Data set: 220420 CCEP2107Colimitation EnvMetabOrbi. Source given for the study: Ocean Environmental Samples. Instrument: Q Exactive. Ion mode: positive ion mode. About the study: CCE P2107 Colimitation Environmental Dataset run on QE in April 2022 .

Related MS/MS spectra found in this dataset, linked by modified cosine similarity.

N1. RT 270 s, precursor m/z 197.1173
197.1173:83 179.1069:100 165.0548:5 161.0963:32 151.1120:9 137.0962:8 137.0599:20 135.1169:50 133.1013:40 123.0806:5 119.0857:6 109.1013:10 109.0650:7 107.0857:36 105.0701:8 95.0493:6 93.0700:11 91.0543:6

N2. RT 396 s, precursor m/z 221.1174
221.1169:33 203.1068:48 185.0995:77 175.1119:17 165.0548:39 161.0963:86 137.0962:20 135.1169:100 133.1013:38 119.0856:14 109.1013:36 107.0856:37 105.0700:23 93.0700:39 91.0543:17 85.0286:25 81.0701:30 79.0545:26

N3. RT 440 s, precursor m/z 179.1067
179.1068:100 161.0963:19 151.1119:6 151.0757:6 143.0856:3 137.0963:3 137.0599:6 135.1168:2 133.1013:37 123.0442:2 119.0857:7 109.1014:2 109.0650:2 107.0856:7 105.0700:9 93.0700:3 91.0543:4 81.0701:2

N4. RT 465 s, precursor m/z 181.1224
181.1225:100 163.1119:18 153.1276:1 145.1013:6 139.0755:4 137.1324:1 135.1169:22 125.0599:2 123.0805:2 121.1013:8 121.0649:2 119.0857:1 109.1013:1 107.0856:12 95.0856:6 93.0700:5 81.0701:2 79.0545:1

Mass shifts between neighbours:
N1 - N3: 18.0106 (+H2O)
N1 - N4: 15.9949 (+O)
N2 - N1: 24.0001 (+C2)

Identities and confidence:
N1: C11H16O3, seen as [M+H]+. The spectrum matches Loliolide, CC1(C)CC(O)CC2(C)OC(=O)C=C12 (MSI level 2). Class: Organoheterocyclic compounds / Benzofurans.
N3: Ion formula C11H15O2+; adduct and structure open. Confidence 1.00.
N4: C11H16O2, seen as [M+H]+. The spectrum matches Dihydroactinidiolide, CC1(C)CCCC2(C)OC(=O)C=C12 (MSI level 2). Class: Benzofurans.
N2: Ion formula C13H17O3+; adduct and structure open.
